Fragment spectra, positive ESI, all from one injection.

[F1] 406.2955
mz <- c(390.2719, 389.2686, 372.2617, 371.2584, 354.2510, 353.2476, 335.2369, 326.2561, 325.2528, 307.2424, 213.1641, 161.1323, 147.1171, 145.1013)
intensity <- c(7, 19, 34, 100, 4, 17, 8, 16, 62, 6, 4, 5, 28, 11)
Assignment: C24H40NO4+; most likely C24H36O4 as [M+NH4]+. No structure assigned. Likely class: Steroids and steroid derivatives. Elutes at 4.8 min.
Chance of each structure for C24H36O4 [M+NH4]+: 45% 3,12-Diketocholanic acid, CC(CCC(=O)O)C1CCC2C3CCC4CC(=O)CCC4(C)C3CC(=O)C12C; 7% 3,7-Diketocholanic acid, CC(CCC(=O)O)C1CCC2C3C(=O)CC4CC(=O)CCC4(C)C3CCC12C; 48% something else
Peak formulas, by exact mass: 145.1013 = C11H13+; 147.1171 = C11H15+; 161.1323 = C12H17+; 213.1641 = C16H21+ (C8H19NO4 lost); 307.2424 = C23H31+ (CH9NO4 lost); 325.2528 = C23H33O+ (CH7NO3 lost); 335.2369 = C24H31O+ (H9NO3 lost); 353.2476 = C24H33O2+ (2 H2O + NH3 lost); 371.2584 = C24H35O3+ (H2O + NH3 lost); 389.2686 = C24H37O4+ (NH3 lost)

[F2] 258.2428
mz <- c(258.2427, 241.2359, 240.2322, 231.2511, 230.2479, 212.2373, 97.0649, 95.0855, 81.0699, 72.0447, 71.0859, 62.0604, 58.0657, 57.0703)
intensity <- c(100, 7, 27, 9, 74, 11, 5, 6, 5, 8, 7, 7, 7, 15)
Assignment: C15H32NO2+; most likely C15H31NO2 as [M+H]+. No structure assigned. Elutes at 5.4 min.
Chance of each structure for C15H31NO2 [M+H]+: 20% CCCCCCCCCCCCN(C=O)CCO (in silico); 80% something else
Peak formulas, by exact mass: 57.0703 = C4H9+; 58.0657 = C3H8N+; 62.0604 = C2H8NO+ (C13H24O lost); 71.0859 = C5H11+ (C10H21NO2 lost); 72.0447 = C3H6NO+ (C12H26O lost); 81.0699 = C6H9+ (C9H23NO2 lost); 95.0855 = C7H11+ (C8H21NO2 lost); 97.0649 = C6H9O+ (C9H23NO lost); 212.2373 = C14H30N+ (CH2O2 lost); 230.2479 = C14H32NO+ (CO lost); 240.2322 = C15H30NO+ (H2O lost); 258.2427 = C15H32NO2+ precursor

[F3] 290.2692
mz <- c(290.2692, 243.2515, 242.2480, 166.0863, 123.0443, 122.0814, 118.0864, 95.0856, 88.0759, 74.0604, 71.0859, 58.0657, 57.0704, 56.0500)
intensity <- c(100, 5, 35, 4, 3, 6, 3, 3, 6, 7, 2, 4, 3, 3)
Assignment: The ion is C16H36NO3+. Likely class: Organonitrogen compounds. Elutes at 4.4 min.
Peak formulas, by exact mass: 56.0500 = C3H6N+; 57.0704 = C4H9+; 58.0657 = C3H8N+; 71.0859 = C5H11+; 74.0604 = C3H8NO+; 88.0759 = C4H10NO+; 95.0856 = C7H11+ (C9H25NO3 lost); 118.0864 = C5H12NO2+ (C11H24O lost); 122.0814 = C4H12NO3+ (C12H24 lost); 242.2480 = C15H32NO+ (CH4O2 lost); 290.2692 = C16H36NO3+ precursor

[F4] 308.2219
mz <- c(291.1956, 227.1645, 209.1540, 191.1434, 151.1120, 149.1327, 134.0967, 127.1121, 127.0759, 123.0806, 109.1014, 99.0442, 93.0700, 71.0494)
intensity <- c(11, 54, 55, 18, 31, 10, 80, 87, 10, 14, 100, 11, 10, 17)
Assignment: The ion is C18H30NO3+. Elutes at 4.6 min.
Peak formulas, by exact mass: 71.0494 = C4H7O+; 93.0700 = C7H9+; 99.0442 = C5H7O2+; 109.1014 = C8H13+ (C10H17NO3 lost); 123.0806 = C8H11O+ (C10H19NO2 lost); 127.0759 = C7H11O2+ (C11H19NO lost); 127.1121 = C8H15O+ (C10H15NO2 lost); 134.0967 = C9H12N+ (C9H18O3 lost); 149.1327 = C11H17+ (C7H13NO3 lost); 151.1120 = C10H15O+ (C8H15NO2 lost); 191.1434 = C13H19O+ (C5H11NO2 lost); 209.1540 = C13H21O2+ (C5H9NO lost); 227.1645 = C13H23O3+ (C5H7N lost); 291.1956 = C18H27O3+ (NH3 lost)

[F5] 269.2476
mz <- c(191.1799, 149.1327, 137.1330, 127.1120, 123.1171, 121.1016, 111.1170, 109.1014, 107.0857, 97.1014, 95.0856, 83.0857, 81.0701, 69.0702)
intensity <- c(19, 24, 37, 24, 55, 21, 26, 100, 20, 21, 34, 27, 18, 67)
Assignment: C17H33O2+; most likely C17H32O2 as [M+H]+. No structure assigned. Elutes at 5.7 min.
Chance of each structure for C17H32O2 [M+H]+: 16% CC(O)CC1C(C)(O)CCC2C(C)(C)CCCC21C; 84% something else
Peak formulas, by exact mass: 69.0702 = C5H9+; 81.0701 = C6H9+ (C11H24O2 lost); 83.0857 = C6H11+ (C11H22O2 lost); 95.0856 = C7H11+ (C10H22O2 lost); 97.1014 = C7H13+ (C10H20O2 lost); 107.0857 = C8H11+ (C9H22O2 lost); 109.1014 = C8H13+ (C9H20O2 lost); 111.1170 = C8H15+ (C9H18O2 lost); 121.1016 = C9H13+ (C8H20O2 lost); 123.1171 = C9H15+ (C8H18O2 lost); 127.1120 = C8H15O+ (C9H18O lost); 137.1330 = C10H17+ (C7H16O2 lost); 191.1799 = C14H23+ (C3H10O2 lost)

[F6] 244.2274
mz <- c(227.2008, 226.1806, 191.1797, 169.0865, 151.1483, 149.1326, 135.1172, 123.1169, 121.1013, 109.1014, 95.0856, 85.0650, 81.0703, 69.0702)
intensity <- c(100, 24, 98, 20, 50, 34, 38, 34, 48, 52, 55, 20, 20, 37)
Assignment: C14H30NO2+; most likely C14H26O2 as [M+NH4]+. No structure assigned. Elutes at 4.9 min.
Peak formulas, by exact mass: 69.0702 = C5H9+ (C9H21NO2 lost); 81.0703 = C6H9+ (C8H21NO2 lost); 85.0650 = C5H9O+ (C9H21NO lost); 95.0856 = C7H11+ (C7H19NO2 lost); 109.1014 = C8H13+ (C6H17NO2 lost); 121.1013 = C9H13+ (C5H17NO2 lost); 123.1169 = C9H15+ (C5H15NO2 lost); 149.1326 = C11H17+ (C3H13NO2 lost); 151.1483 = C11H19+ (C3H11NO2 lost); 191.1797 = C14H23+ (2 H2O + NH3 lost); 227.2008 = C14H27O2+ (NH3 lost)

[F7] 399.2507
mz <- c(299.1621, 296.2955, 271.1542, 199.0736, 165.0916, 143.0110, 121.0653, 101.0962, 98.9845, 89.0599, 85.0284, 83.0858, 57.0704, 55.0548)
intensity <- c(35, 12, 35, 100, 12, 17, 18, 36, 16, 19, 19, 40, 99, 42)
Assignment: [M+H]+ of C18H39O7P: Tri(butoxyethyl)phosphate, CCCCOCCOP(=O)(OCCOCCCC)OCCOCCCC. Likely class: Organic phosphoric acids and derivatives. Elutes at 5.6 min.
Chance of each structure for C18H39O7P [M+H]+: 93% Tri(butoxyethyl)phosphate, CCCCOCCOP(=O)(OCCOCCCC)OCCOCCCC; 7% something else
Peak formulas, by exact mass: 55.0548 = C4H7+; 57.0704 = C4H9+ from *CCCC; 83.0858 = C6H11+; 85.0284 = C4H5O2+; 89.0599 = C4H9O2+; 98.9845 = H4O4P+; 101.0962 = C6H13O+ from *CCOCCCC; 121.0653 = C8H9O+; 143.0110 = C2H8O5P+; 165.0916 = C10H13O2+; 199.0736 = C6H16O5P+; 299.1621 = C12H28O6P+ from *OP(=O)(OCCOCCCC)OCCOCCCC

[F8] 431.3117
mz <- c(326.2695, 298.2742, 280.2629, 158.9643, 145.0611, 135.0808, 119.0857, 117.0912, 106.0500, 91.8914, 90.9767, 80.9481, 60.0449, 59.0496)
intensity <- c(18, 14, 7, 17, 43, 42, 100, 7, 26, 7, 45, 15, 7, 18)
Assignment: C22H43N2O6+; most likely C22H42N2O6 as [M+H]+. No structure assigned. Likely class: Carboxylic acids and derivatives. Elutes at 5.4 min.
Chance of each structure for C22H42N2O6 [M+H]+: 28% N-3-hydroxy-13-methyl-hexadecanoyl glycyl-serine, CC(C)CCCCCCCCCCCC(O)CC(=O)NCC(=O)NC(CO)C(=O)O; 3% CCCCCCCCCCCCCCC(O)CC(=O)NCC(=O)NC(CO)C(=O)O (in silico); 69% something else
Peak formulas, by exact mass: 59.0496 = C3H7O+; 60.0449 = C2H6NO+; 106.0500 = C3H8NO3+; 117.0912 = C6H13O2+; 119.0857 = C9H11+; 135.0808 = C9H11O+; 145.0611 = C5H9N2O3+; 298.2742 = C18H36NO2+ (C4H7NO4 lost); 326.2695 = C19H36NO3+ (C3H7NO3 lost)

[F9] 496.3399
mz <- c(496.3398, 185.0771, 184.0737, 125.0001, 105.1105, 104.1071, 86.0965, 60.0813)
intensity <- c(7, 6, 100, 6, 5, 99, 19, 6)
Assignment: LPC 16:0, C24H50NO7P, [M+H]+; lysophosphatidylcholine by its class-specific fragments. Elutes at 5.4 min.
Peak formulas, by exact mass: 60.0813 = C3H10N+; 86.0965 = C5H12N+; 104.1071 = C5H14NO+; 125.0001 = C2H6O4P+; 184.0737 = C5H15NO4P+; 496.3398 = C24H51NO7P+ precursor

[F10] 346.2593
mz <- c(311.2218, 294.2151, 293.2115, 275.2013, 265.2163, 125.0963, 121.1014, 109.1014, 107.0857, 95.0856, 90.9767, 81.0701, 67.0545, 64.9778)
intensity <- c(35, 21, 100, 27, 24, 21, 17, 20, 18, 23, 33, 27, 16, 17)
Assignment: C18H36NO5+; most likely C18H32O5 as [M+NH4]+. No structure assigned. Likely class: Fatty Acyls. Elutes at 4.5 min.
Peak formulas, by exact mass: 67.0545 = C5H7+; 81.0701 = C6H9+; 95.0856 = C7H11+; 107.0857 = C8H11+; 109.1014 = C8H13+; 121.1014 = C9H13+; 125.0963 = C8H13O+; 265.2163 = C17H29O2+ (CH7NO3 lost); 275.2013 = C18H27O2+ (H9NO3 lost); 293.2115 = C18H29O3+ (2 H2O + NH3 lost); 311.2218 = C18H31O4+ (H2O + NH3 lost)

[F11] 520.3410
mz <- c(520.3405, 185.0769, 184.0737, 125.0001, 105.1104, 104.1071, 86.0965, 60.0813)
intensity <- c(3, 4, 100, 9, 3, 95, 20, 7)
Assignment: LPC 18:2, C26H50NO7P, [M+H]+; lysophosphatidylcholine by its class-specific fragments. Elutes at 5.3 min.
Peak formulas, by exact mass: 60.0813 = C3H10N+; 86.0965 = C5H12N+; 104.1071 = C5H14NO+; 125.0001 = C2H6O4P+; 184.0737 = C5H15NO4P+; 520.3405 = C26H51NO7P+ precursor

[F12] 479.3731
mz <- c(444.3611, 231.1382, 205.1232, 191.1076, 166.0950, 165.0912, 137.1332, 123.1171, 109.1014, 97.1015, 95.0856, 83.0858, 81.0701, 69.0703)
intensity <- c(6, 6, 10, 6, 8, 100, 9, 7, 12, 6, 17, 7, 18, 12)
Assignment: C29H51O5+; most likely C29H50O5 as [M+H]+. No structure assigned. Likely class: Prenol lipids. Elutes at 5.5 min.
Chance of each structure for C29H50O5 [M+H]+: 30% Cc1c(C)c2c(c(C)c1O)CCC(C)(CCCC(C)CCCC(C)(O)CCC(O)C(C)(C)O)O2; 12% Cc1c(C)c2c(c(C)c1O)CCC(C)(CCCC(CO)CCCC(CO)CCCC(C)CO)O2; 6% CCC(O)C(O)CCC(C)(O)CCCC(C)CCCC1(C)CCc2c(C)c(O)c(C)c(C)c2O1; 52% something else
Peak formulas, by exact mass: 69.0703 = C5H9+; 81.0701 = C6H9+; 83.0858 = C6H11+; 95.0856 = C7H11+; 97.1015 = C7H13+; 109.1014 = C8H13+; 123.1171 = C9H15+; 137.1332 = C10H17+; 165.0912 = C10H13O2+; 191.1076 = C12H15O2+; 205.1232 = C13H17O2+; 231.1382 = C15H19O2+

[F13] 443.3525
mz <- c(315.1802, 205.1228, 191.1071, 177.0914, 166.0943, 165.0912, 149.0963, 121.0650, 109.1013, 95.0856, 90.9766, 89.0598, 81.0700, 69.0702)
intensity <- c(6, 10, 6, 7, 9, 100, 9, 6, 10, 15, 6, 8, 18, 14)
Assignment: The ion is C29H47O3+. Likely class: Prenol lipids. Elutes at 5.5 min.
Chance of each structure: 14% 13'-carboxy-alpha-tocopherol, Cc1c(C)c2c(c(C)c1O)CCC(C)(CCCC(C)CCCC(C)CCCC(C)C(=O)O)O2 as [M+H-H2O]+; 13% CC(C)=CCCC(C)=CCCC(C)=CCCC(C)(O)CCc1c(C)c(O)c(C)c(C)c1O as [M+H]+; 73% something else
Peak formulas, by exact mass: 69.0702 = C5H9+; 81.0700 = C6H9+; 95.0856 = C7H11+; 109.1013 = C8H13+; 121.0650 = C8H9O+; 149.0963 = C10H13O+; 165.0912 = C10H13O2+; 177.0914 = C11H13O2+; 191.1071 = C12H15O2+; 205.1228 = C13H17O2+

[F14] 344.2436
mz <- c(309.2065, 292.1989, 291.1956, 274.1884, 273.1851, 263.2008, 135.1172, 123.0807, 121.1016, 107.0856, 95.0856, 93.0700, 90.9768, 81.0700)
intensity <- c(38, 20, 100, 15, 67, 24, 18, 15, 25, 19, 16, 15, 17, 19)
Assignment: C18H34NO5+; most likely C18H30O5 as [M+NH4]+. No structure assigned. Elutes at 4.4 min.
Peak formulas, by exact mass: 81.0700 = C6H9+; 93.0700 = C7H9+; 95.0856 = C7H11+; 107.0856 = C8H11+; 121.1016 = C9H13+; 123.0807 = C8H11O+; 135.1172 = C10H15+; 263.2008 = C17H27O2+ (CH7NO3 lost); 273.1851 = C18H25O2+ (H9NO3 lost); 291.1956 = C18H27O3+ (2 H2O + NH3 lost); 309.2065 = C18H29O4+ (H2O + NH3 lost)

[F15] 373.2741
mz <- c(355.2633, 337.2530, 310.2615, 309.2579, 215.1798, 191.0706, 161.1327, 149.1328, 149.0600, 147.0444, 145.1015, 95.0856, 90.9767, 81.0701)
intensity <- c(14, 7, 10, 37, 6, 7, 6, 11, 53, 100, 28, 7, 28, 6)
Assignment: The ion is C24H37O3+. Likely class: Steroids and steroid derivatives. Elutes at 4.7 min.
Peak formulas, by exact mass: 81.0701 = C6H9+; 95.0856 = C7H11+; 145.1015 = C11H13+; 147.0444 = C9H7O2+; 149.0600 = C9H9O2+; 149.1328 = C11H17+; 161.1327 = C12H17+; 191.0706 = C11H11O3+ (C13H26 lost); 215.1798 = C16H23+ (C8H14O3 lost); 309.2579 = C23H33+ (CH2O2 + H2O lost); 337.2530 = C24H33O+ (2 H2O lost); 355.2633 = C24H35O2+ (H2O lost)

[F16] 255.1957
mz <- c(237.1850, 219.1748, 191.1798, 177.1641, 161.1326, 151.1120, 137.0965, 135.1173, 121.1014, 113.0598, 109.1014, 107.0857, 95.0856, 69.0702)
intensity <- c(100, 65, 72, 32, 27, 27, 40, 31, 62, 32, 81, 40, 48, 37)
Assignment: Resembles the [M+H]+ spectrum of 1-methyl-4-(6-methylhept-5-en-2-yl)-2,3-dioxabicyclo[2.2.2]oct-5-ene (CC(C)=CCCC(C)C12C=CC(C)(CC1)OO2, m/z 237.1849); the precursor differs by +H2O. That gives C15H27O3+. The link is tentative. Elutes at 4.6 min.
Peak formulas, by exact mass: 69.0702 = C5H9+ (C10H18O3 lost); 95.0856 = C7H11+ (C8H16O3 lost); 107.0857 = C8H11+ (C7H16O3 lost); 109.1014 = C8H13+ (C7H14O3 lost); 113.0598 = C6H9O2+ (C9H18O lost); 121.1014 = C9H13+ (C6H14O3 lost); 135.1173 = C10H15+ (C5H12O3 lost); 137.0965 = C9H13O+ (C6H14O2 lost); 151.1120 = C10H15O+ (C5H12O2 lost); 161.1326 = C12H17+ (C3H10O3 lost); 177.1641 = C13H21+ (C2H6O3 lost); 191.1798 = C14H23+ (CH2O2 + H2O lost); 219.1748 = C15H23O+ (2 H2O lost); 237.1850 = C15H25O2+ (H2O lost)

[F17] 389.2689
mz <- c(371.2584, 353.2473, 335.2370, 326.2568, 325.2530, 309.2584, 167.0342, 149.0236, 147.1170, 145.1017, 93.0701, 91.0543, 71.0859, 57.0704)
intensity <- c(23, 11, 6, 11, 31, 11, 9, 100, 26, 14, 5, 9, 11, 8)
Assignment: The ion is C24H37O4+. Likely class: Steroids and steroid derivatives. Elutes at 4.8 min.
Peak formulas, by exact mass: 57.0704 = C4H9+; 71.0859 = C5H11+; 91.0543 = C7H7+; 93.0701 = C7H9+; 145.1017 = C11H13+; 147.1170 = C11H15+; 149.0236 = C8H5O3+; 167.0342 = C8H7O4+; 309.2584 = C23H33+ (CH4O4 lost); 325.2530 = C23H33O+ (CH2O2 + H2O lost); 335.2370 = C24H31O+ (3 H2O lost); 353.2473 = C24H33O2+ (2 H2O lost); 371.2584 = C24H35O3+ (H2O lost)

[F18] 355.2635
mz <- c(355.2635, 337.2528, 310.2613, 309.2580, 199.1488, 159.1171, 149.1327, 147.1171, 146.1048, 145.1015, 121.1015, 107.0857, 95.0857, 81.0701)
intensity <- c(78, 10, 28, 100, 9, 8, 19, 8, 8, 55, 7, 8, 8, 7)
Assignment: The ion is C24H35O2+. Likely class: Steroids and steroid derivatives. Elutes at 4.7 min.
Peak formulas, by exact mass: 81.0701 = C6H9+; 95.0857 = C7H11+; 107.0857 = C8H11+; 121.1015 = C9H13+; 145.1015 = C11H13+; 147.1171 = C11H15+; 149.1327 = C11H17+; 159.1171 = C12H15+ (C12H20O2 lost); 199.1488 = C15H19+ (C9H16O2 lost); 309.2580 = C23H33+ (CH2O2 lost); 337.2528 = C24H33O+ (H2O lost); 355.2635 = C24H35O2+ precursor

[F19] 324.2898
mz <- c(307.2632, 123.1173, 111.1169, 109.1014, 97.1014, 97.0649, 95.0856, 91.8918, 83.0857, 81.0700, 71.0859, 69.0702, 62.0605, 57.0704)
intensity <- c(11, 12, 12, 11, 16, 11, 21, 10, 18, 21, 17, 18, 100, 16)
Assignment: NAE 18:2, C20H37NO2, [M+H]+; N-acylethanolamine by its class-specific fragments. Elutes at 6.0 min.
Peak formulas, by exact mass: 57.0704 = C4H9+; 62.0605 = C2H8NO+; 69.0702 = C5H9+; 71.0859 = C5H11+; 81.0700 = C6H9+; 83.0857 = C6H11+; 95.0856 = C7H11+; 97.0649 = C6H9O+; 97.1014 = C7H13+; 109.1014 = C8H13+; 111.1169 = C8H15+; 123.1173 = C9H15+; 307.2632 = C20H35O2+ (NH3 lost)

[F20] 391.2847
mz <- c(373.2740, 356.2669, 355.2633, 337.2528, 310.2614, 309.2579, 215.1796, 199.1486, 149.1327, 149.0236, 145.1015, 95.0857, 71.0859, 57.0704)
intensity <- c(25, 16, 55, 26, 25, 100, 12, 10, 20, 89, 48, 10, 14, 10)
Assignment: [M+H]+, C24H38O4, CC(CCC(=O)O)C1CCC2C3CCC4CC(O)CCC4(C)C3CC(=O)C12C, 12-Ketolithocholic acid [level 2]. (Lipids and lipid-like molecules > Steroids and steroid derivatives). Elutes at 4.7 min.
Peak formulas, by exact mass: 95.0857 = C7H11+; 145.1015 = C11H13+; 149.1327 = C11H17+; 199.1486 = C15H19+ (C9H20O4 lost); 215.1796 = C16H23+ (C8H16O4 lost); 309.2579 = C23H33+ (CH6O4 lost); 337.2528 = C24H33O+ (3 H2O lost); 355.2633 = C24H35O2+ (2 H2O lost); 373.2740 = C24H37O3+ (H2O lost)

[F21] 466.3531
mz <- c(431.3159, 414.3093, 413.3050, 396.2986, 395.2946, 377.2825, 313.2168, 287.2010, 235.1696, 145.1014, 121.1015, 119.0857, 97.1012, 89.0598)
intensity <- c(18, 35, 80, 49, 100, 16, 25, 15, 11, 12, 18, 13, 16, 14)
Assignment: The ion is C27H48NO5+. Likely class: Steroids and steroid derivatives. Elutes at 4.8 min.
Peak formulas, by exact mass: 97.1012 = C7H13+; 119.0857 = C9H11+; 121.1015 = C9H13+; 145.1014 = C11H13+; 235.1696 = C15H23O2+; 395.2946 = C27H39O2+ (H9NO3 lost); 413.3050 = C27H41O3+ (2 H2O + NH3 lost); 431.3159 = C27H43O4+ (H2O + NH3 lost)

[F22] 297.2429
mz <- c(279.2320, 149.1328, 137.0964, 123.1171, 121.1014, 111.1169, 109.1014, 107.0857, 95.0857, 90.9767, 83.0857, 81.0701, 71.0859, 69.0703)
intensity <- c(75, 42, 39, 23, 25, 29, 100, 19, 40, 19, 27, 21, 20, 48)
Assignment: The ion is C18H33O3+. Elutes at 5.4 min.
Peak formulas, by exact mass: 69.0703 = C5H9+; 71.0859 = C5H11+; 81.0701 = C6H9+; 83.0857 = C6H11+; 95.0857 = C7H11+; 107.0857 = C8H11+ (C10H22O3 lost); 109.1014 = C8H13+ (C10H20O3 lost); 111.1169 = C8H15+ (C10H18O3 lost); 121.1014 = C9H13+ (C9H20O3 lost); 123.1171 = C9H15+ (C9H18O3 lost); 137.0964 = C9H13O+ (C9H20O2 lost); 149.1328 = C11H17+ (C7H16O3 lost); 279.2320 = C18H31O2+ (H2O lost)

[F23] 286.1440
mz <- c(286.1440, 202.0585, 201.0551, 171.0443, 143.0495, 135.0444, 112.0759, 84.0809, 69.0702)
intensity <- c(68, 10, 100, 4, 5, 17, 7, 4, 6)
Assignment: Level 2: Piperine | C17H19NO3 | [M+H]+ | O=C(C=CC=Cc1ccc2c(c1)OCO2)N1CCCCC1. Class: Alkaloids and derivatives. Elutes at 4.6 min.
Peak formulas, by exact mass: 69.0702 = C5H9+; 84.0809 = C5H10N+ tetrahydropyridinium (piperidine type); 112.0759 = C6H10NO+ from *C(=O)N1CCCCC1; 135.0444 = C8H7O2+ (C9H13NO lost); 143.0495 = C10H7O+ (C7H13NO2 lost); 171.0443 = C11H7O2+ (C6H13NO lost); 201.0551 = C12H9O3+ from *C(=O)C=CC=Cc1ccc2c(c1)OCO2; 286.1440 = C17H20NO3+ precursor

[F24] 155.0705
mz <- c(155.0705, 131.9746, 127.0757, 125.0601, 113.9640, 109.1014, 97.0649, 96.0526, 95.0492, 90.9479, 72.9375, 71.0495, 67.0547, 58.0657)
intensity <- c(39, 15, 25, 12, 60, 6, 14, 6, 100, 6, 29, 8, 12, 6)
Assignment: The ion is C8H11O3+. Elutes at 4.9 min.
Peak formulas, by exact mass: 67.0547 = C5H7+ (C3H4O3 lost); 71.0495 = C4H7O+ (C4H4O2 lost); 95.0492 = C6H7O+ (C2H4O2 lost); 97.0649 = C6H9O+ (C2H2O2 lost); 125.0601 = C7H9O2+ (CH2O lost); 127.0757 = C7H11O2+ (CO lost); 155.0705 = C8H11O3+ precursor

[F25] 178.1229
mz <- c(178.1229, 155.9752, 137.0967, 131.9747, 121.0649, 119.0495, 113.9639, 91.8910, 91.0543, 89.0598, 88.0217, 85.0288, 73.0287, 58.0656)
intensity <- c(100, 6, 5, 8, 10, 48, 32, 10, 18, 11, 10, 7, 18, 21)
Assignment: The ion is C11H16NO+. Elutes at 5.3 min.
Chance of each structure for C11H16NO [M]+: 26% trimethyl(phenacyl)azanium, C[N+](C)(C)CC(=O)c1ccccc1; 20% (2-formylphenyl)methyl-trimethylazanium, C[N+](C)(C)Cc1ccccc1C=O; 13% (3-formylphenyl)methyl-trimethylazanium, C[N+](C)(C)Cc1cccc(C=O)c1; 12% [(E)-2-(4-hydroxyphenyl)ethenyl]-trimethylazanium, C[N+](C)(C)C=Cc1ccc(O)cc1; 5% (4-formylphenyl)methyl-trimethylazanium, C[N+](C)(C)Cc1ccc(C=O)cc1; 24% something else
Peak formulas, by exact mass: 58.0656 = C3H8N+ (C8H8O lost); 91.0543 = C7H7+ (C4H9NO lost); 119.0495 = C8H7O+ (C3H9N lost); 121.0649 = C8H9O+ (C3H7N lost); 137.0967 = C9H13O+ (C2H3N lost); 178.1229 = C11H16NO+ precursor

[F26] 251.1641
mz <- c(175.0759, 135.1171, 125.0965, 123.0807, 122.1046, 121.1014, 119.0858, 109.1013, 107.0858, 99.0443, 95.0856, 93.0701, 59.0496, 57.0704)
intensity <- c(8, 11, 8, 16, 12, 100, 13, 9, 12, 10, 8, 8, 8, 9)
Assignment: C15H23O3+; most likely C15H22O3 as [M+H]+. No structure assigned. Elutes at 4.6 min.
Peak formulas, by exact mass: 57.0704 = C4H9+ (C11H14O3 lost); 59.0496 = C3H7O+ (C12H16O2 lost); 93.0701 = C7H9+ (C8H14O3 lost); 95.0856 = C7H11+ (C8H12O3 lost); 99.0443 = C5H7O2+ (C10H16O lost); 107.0858 = C8H11+ (C7H12O3 lost); 109.1013 = C8H13+ (C7H10O3 lost); 119.0858 = C9H11+ (C6H12O3 lost); 121.1014 = C9H13+ (C6H10O3 lost); 123.0807 = C8H11O+ (C7H12O2 lost); 125.0965 = C8H13O+ (C7H10O2 lost); 135.1171 = C10H15+ (C5H8O3 lost)

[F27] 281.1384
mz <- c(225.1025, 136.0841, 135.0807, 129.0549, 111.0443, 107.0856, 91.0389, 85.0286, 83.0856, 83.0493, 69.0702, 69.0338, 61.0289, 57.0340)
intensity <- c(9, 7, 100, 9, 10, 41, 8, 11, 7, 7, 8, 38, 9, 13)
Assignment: The ion is C15H21O5+. Elutes at 4.8 min.
Chance of each structure for C15H22O6 [M+H-H2O]+: 27% Cc1ccc(C2OC(CO)C(O)C(C(O)CO)O2)cc1C; 9% Cc1ccc(C2OCC(O)C(C(O)C(O)CO)O2)cc1C; 7% Cc1ccc(C2OCC(O)C(C(O)C(O)CO)O2)c(C)c1; 57% something else
Peak formulas, by exact mass: 57.0340 = C3H5O+; 61.0289 = C2H5O2+; 69.0338 = C4H5O+; 69.0702 = C5H9+; 83.0493 = C5H7O+ (C10H14O4 lost); 83.0856 = C6H11+ (C9H10O5 lost); 85.0286 = C4H5O2+ (C11H16O3 lost); 91.0389 = C3H7O3+ (C12H14O2 lost); 107.0856 = C8H11+ (C7H10O5 lost); 111.0443 = C6H7O2+ (C9H14O3 lost); 129.0549 = C6H9O3+ (C9H12O2 lost); 135.0807 = C9H11O+ (C6H10O4 lost)

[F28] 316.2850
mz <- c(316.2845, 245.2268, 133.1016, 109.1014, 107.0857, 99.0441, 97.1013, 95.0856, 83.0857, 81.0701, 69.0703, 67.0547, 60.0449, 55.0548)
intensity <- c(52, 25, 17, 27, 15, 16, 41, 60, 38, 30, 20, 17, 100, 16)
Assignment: C18H38NO3+; most likely C18H37NO3 as [M+H]+. No structure assigned. Elutes at 4.7 min.
Peak formulas, by exact mass: 55.0548 = C4H7+; 60.0449 = C2H6NO+; 67.0547 = C5H7+; 69.0703 = C5H9+; 81.0701 = C6H9+; 83.0857 = C6H11+; 95.0856 = C7H11+; 97.1013 = C7H13+; 99.0441 = C5H7O2+; 107.0857 = C8H11+; 109.1014 = C8H13+; 133.1016 = C10H13+ (C8H25NO3 lost); 245.2268 = C18H29+ (H9NO3 lost); 316.2845 = C18H38NO3+ precursor

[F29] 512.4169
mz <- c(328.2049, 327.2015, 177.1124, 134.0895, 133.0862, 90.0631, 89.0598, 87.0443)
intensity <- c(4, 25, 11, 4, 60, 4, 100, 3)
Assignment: C26H58NO8+; most likely C26H54O8 as [M+NH4]+. No structure assigned. Likely class: Organooxygen compounds. Elutes at 6.0 min.
Chance of each structure for C26H54O8 [M+NH4]+: 30% Dodecylheptaglycol, CCCCCCCCCCCCOCCOCCOCCOCCOCCOCCOCCO; 5% CCCCCCCCCCC(C)OCCOCCOCCOCCOCCOCCOCCO (in silico); 65% something else
Peak formulas, by exact mass: 89.0598 = C4H9O2+; 133.0862 = C6H13O3+; 177.1124 = C8H17O4+; 327.2015 = C14H31O8+ (C12H27N lost)

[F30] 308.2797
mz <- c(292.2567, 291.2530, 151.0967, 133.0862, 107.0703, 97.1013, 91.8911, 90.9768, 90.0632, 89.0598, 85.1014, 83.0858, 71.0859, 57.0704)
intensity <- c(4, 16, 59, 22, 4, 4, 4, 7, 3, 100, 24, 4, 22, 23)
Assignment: C16H38NO4+; most likely C16H34O4 as [M+NH4]+. No structure assigned. Likely class: Organooxygen compounds. Elutes at 5.4 min.
Chance of each structure for C16H34O4 [M+NH4]+: 49% 2-[2-(2-decoxyethoxy)ethoxy]ethanol, CCCCCCCCCCOCCOCCOCCO; 14% 2-[2-[2-(8-methylnonoxy)ethoxy]ethoxy]ethanol, CC(C)CCCCCCCOCCOCCOCCO; 6% 2-[2-[2-(3-methylnonoxy)ethoxy]ethoxy]ethanol, CCCCCCC(C)CCOCCOCCOCCO; 4% 2-[2-[2-(7-methylnonoxy)ethoxy]ethoxy]ethanol, CCC(C)CCCCCCOCCOCCOCCO; 27% something else
Peak formulas, by exact mass: 57.0704 = C4H9+; 71.0859 = C5H11+; 83.0858 = C6H11+; 85.1014 = C6H13+; 151.0967 = C6H15O4+ (C10H23N lost); 291.2530 = C16H35O4+ (NH3 lost)

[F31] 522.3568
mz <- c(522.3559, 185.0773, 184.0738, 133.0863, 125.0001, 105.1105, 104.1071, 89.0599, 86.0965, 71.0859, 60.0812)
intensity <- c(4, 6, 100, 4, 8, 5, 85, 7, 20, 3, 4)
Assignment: Lipid: LPC 18:1 (C26H52NO7P, [M+H]+). Elutes at 5.7 min.
Peak formulas, by exact mass: 60.0812 = C3H10N+; 86.0965 = C5H12N+; 104.1071 = C5H14NO+; 125.0001 = C2H6O4P+; 184.0738 = C5H15NO4P+; 522.3559 = C26H53NO7P+ precursor

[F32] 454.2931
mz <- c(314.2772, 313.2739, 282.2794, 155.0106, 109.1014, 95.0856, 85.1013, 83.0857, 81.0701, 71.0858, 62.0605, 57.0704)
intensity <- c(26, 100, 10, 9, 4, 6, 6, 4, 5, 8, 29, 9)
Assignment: Lipid: LPE 16:0 (C21H44NO7P, [M+H]+). Elutes at 5.3 min.
Peak formulas, by exact mass: 57.0704 = C4H9+; 62.0605 = C2H8NO+; 71.0858 = C5H11+; 81.0701 = C6H9+; 83.0857 = C6H11+; 85.1013 = C6H13+; 95.0856 = C7H11+; 155.0106 = C3H8O5P+; 282.2794 = C18H36NO+ (C3H9O6P lost); 313.2739 = C19H37O3+ (C2H8NO4P lost)

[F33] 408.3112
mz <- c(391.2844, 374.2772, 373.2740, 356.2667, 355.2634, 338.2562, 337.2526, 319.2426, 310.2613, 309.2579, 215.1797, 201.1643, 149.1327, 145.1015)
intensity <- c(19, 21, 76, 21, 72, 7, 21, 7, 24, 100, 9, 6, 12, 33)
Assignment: Formula C24H38O4, ion [M+NH4]+. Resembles 12-Ketolithocholic acid (CC(CCC(=O)O)C1CCC2C3CCC4CC(O)CCC4(C)C3CC(=O)C12C) but not peak for peak; possibly an isomer. Compound class: Lipids and lipid-like molecules / Steroids and steroid derivatives. Elutes at 4.7 min.
Peak formulas, by exact mass: 309.2579 = C23H33+ (CH9NO4 lost); 337.2526 = C24H33O+ (H9NO3 lost); 355.2634 = C24H35O2+ (2 H2O + NH3 lost); 373.2740 = C24H37O3+ (H2O + NH3 lost); 391.2844 = C24H39O4+ (NH3 lost)

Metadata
Sample origin: Homo sapiens
Acquired on: Q Exactive
Study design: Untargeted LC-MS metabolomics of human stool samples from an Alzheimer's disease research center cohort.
This injection: material: stool
Title: U19 Stanford ADRC Samples
Accession: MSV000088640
